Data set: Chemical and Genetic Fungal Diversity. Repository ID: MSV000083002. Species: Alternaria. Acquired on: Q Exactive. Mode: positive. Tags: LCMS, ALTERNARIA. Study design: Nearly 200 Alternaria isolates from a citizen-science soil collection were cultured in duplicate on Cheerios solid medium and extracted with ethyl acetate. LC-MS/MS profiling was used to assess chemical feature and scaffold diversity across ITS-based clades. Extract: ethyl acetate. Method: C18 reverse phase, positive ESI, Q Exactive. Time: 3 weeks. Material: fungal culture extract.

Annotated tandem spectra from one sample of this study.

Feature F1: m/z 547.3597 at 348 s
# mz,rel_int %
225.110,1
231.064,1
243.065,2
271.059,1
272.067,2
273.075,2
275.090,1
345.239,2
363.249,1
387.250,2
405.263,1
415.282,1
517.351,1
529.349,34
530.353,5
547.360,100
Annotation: C30H52NaO7+; most likely C30H52O7 as [M+Na]+. No structure assigned. Estimated probability 0.98.
Annotated peaks: 345.239 C20H34NaO3+; 387.250 C22H36NaO4+; 529.349 C30H50NaO6+; 547.360 C30H52NaO7+ precursor

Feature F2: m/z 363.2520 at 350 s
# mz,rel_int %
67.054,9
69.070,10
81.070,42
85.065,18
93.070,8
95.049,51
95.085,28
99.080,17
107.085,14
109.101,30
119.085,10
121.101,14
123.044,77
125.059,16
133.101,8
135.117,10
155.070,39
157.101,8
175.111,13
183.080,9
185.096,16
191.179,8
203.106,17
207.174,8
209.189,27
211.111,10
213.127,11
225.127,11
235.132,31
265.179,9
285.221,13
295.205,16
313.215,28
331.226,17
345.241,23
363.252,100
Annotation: Ion formula C22H35O4+; adduct and structure open. Estimated probability 1.00.
Annotated peaks: 67.054 C5H7+; 69.070 C5H9+; 81.070 C6H9+; 85.065 C5H9O+; 93.070 C7H9+; 95.049 C6H7O+; 95.085 C7H11+; 99.080 C6H11O+; 107.085 C8H11+; 109.101 C8H13+; 119.085 C9H11+; 121.101 C9H13+; 123.044 C7H7O2+; 125.059 C7H9O2+; 133.101 C10H13+; 135.117 C10H15+; 155.070 C8H11O3+; 157.101 C12H13+; 175.111 C12H15O+; 183.080 C13H11O+; 185.096 C13H13O+; 191.179 C14H23+; 203.106 C13H15O2+; 207.174 C14H23O+; 209.189 C14H25O+; 235.132 C14H19O3+; 265.179 C16H25O3+; 285.221 C20H29O+; 295.205 C21H27O+; 313.215 C21H29O2+; 331.226 C21H31O3+; 345.241 C22H33O3+; 363.252 C22H35O4+ precursor

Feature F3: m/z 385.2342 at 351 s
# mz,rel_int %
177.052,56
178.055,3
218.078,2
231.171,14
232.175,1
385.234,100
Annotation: C22H34NaO4+; most likely C22H34O4 as [M+Na]+. No structure assigned. Class: Prenol lipids. Estimated probability 0.97.
Structure candidates for C22H34O4 [M+Na]+, most likely first: Bicycloalternarene 5, COC1CCC(=O)C(CC2C(C(C)=CCC=C(C)C)CCC2(C)O)=C1O (7%); Tricycloalternarene 11b, COC1CCC2=C(CC3C(C(C)CCCC(C)CO)=CCC3(C)O2)C1=O (5%); Tricycloalternarene 11a, COC1CCC(=O)C2=C1OC1(C)CC=C(C(C)CCCC(C)CO)C1C2 (3%); none of these (85%)
Annotated peaks: 177.052 C8H10NaO3+; 231.171 C14H24NaO+; 385.234 C22H34NaO4+ precursor

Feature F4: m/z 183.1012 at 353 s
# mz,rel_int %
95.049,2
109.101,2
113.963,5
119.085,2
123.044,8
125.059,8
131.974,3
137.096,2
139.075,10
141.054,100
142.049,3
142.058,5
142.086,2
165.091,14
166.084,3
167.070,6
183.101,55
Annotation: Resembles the [M+H]+ spectrum of 2-Methyl-5-(prop-1-en-2-yl)cyclohex-3-enone (C=C(C)C1C=CC(C)C(=O)C1, m/z 151.1117); the precursor differs by +O2. Likely C10H14O3, observed as [M+H]+. The link is tentative.
Annotated peaks: 95.049 C6H7O+; 109.101 C8H13+; 123.044 C7H7O2+; 125.059 C7H9O2+; 139.075 C8H11O2+; 141.054 C7H9O3+; 165.091 C10H13O2+; 183.101 C10H15O3+ precursor

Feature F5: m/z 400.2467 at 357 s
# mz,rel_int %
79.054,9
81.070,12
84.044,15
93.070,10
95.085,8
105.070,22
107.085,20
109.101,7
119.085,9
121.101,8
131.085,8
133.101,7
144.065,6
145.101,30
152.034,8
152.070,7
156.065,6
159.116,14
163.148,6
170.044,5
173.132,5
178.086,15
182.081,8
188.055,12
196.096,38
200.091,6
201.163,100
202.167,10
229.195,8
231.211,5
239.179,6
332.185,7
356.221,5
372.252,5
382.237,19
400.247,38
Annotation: Altersetin, C24H33NO4, [M+H]+, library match (level 2). SMILES C1(C)(C(O)=C2C(=O)C(C(C)O)N=C2O)C(C=CC=CC)C=CC2CC(C)CCC21 Ambiguous: CC=CC=CC1C=CC2CC(C)CCC2C1(C)C(=O)c1c(O)[nH]c(C(C)O)c1O fits too.
Annotated peaks: 79.054 C6H7+; 81.070 C6H9+; 84.044 C4H6NO+; 93.070 C7H9+; 95.085 C7H11+; 105.070 C8H9+; 107.085 C8H11+; 109.101 C8H13+; 119.085 C9H11+; 121.101 C9H13+; 131.085 C10H11+; 133.101 C10H13+; 145.101 C11H13+; 152.034 C7H6NO3+; 152.070 C8H10NO2+; 156.065 C7H10NO3+; 159.116 C12H15+; 163.148 C12H19+; 170.044 C7H8NO4+; 173.132 C13H17+; 178.086 C10H12NO2+; 182.081 C9H12NO3+; 196.096 C10H14NO3+; 201.163 C15H21+; 332.185 C19H26NO4+; 382.237 C24H32NO3+; 400.247 C24H34NO4+ precursor

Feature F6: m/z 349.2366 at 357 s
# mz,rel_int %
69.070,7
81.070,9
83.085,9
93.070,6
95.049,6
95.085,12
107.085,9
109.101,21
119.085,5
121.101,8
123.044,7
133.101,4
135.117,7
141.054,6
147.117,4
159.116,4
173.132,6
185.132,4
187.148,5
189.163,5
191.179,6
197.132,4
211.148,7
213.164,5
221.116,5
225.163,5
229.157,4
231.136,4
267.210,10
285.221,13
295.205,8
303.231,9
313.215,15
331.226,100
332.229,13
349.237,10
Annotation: C21H33O4+; most likely C21H32O4 as [M+H]+. No structure assigned. Estimated probability 0.92.
Annotated peaks: 69.070 C5H9+; 81.070 C6H9+; 83.085 C6H11+; 93.070 C7H9+; 95.049 C6H7O+; 95.085 C7H11+; 107.085 C8H11+; 109.101 C8H13+; 119.085 C9H11+; 121.101 C9H13+; 123.044 C7H7O2+; 133.101 C10H13+; 135.117 C10H15+; 141.054 C7H9O3+; 147.117 C11H15+; 159.116 C12H15+; 173.132 C13H17+; 185.132 C14H17+; 187.148 C14H19+; 189.163 C14H21+; 191.179 C14H23+; 213.164 C16H21+; 229.157 C16H21O+; 267.210 C20H27+; 285.221 C20H29O+; 295.205 C21H27O+; 303.231 C20H31O2+; 313.215 C21H29O2+; 331.226 C21H31O3+; 349.237 C21H33O4+ precursor

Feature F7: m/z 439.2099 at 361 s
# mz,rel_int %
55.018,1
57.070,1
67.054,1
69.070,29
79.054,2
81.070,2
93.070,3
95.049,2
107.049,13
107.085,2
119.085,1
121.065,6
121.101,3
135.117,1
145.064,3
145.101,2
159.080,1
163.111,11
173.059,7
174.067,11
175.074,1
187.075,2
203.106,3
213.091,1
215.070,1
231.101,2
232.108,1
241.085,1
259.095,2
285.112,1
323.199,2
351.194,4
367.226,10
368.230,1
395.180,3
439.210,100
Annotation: C26H31O6+; most likely C26H30O6 as [M+H]+. No structure assigned. Estimated probability 0.92.
Structure candidates for C26H30O6 [M+H]+, most likely first: CCC(C)C=CC=CC=CC(=O)C=C(O)C1=C2CC3=C(COC(C)C3)C(=O)C2(C)OC1=O (in silico) (10%); none of these (90%)
Annotated peaks: 67.054 C5H7+; 69.070 C5H9+; 79.054 C6H7+; 81.070 C6H9+; 93.070 C7H9+; 95.049 C6H7O+; 107.049 C7H7O+; 107.085 C8H11+; 121.065 C8H9O+; 121.101 C9H13+; 135.117 C10H15+; 145.064 C10H9O+; 145.101 C11H13+; 159.080 C11H11O+; 163.111 C11H15O+; 173.059 C11H9O2+; 174.067 C11H10O2+•; 187.075 C12H11O2+; 203.106 C13H15O2+; 213.091 C14H13O2+; 215.070 C13H11O3+; 231.101 C14H15O3+; 285.112 C17H17O4+; 323.199 C22H27O2+; 351.194 C23H27O3+; 367.226 C24H31O3+; 439.210 C26H31O6+ precursor

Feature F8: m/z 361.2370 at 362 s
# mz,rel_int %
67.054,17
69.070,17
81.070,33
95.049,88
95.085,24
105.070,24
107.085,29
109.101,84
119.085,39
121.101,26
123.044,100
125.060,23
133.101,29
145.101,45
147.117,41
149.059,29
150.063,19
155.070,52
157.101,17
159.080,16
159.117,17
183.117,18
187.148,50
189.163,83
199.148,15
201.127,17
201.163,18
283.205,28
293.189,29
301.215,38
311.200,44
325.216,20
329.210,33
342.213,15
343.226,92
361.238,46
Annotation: Ion formula C22H33O4+; adduct and structure open. Class: Prenol lipids. Estimated probability 1.00.
Annotated peaks: 67.054 C5H7+; 69.070 C5H9+; 81.070 C6H9+; 95.049 C6H7O+; 95.085 C7H11+; 105.070 C8H9+; 107.085 C8H11+; 109.101 C8H13+; 119.085 C9H11+; 121.101 C9H13+; 123.044 C7H7O2+; 125.060 C7H9O2+; 133.101 C10H13+; 145.101 C11H13+; 147.117 C11H15+; 149.059 C9H9O2+; 155.070 C8H11O3+; 157.101 C12H13+; 159.080 C11H11O+; 159.117 C12H15+; 183.117 C14H15+; 187.148 C14H19+; 189.163 C14H21+; 199.148 C15H19+; 201.127 C14H17O+; 201.163 C15H21+; 283.205 C20H27O+; 293.189 C21H25O+; 301.215 C20H29O2+; 311.200 C21H27O2+; 325.216 C22H29O2+; 329.210 C21H29O3+; 343.226 C22H31O3+; 361.238 C22H33O4+ precursor
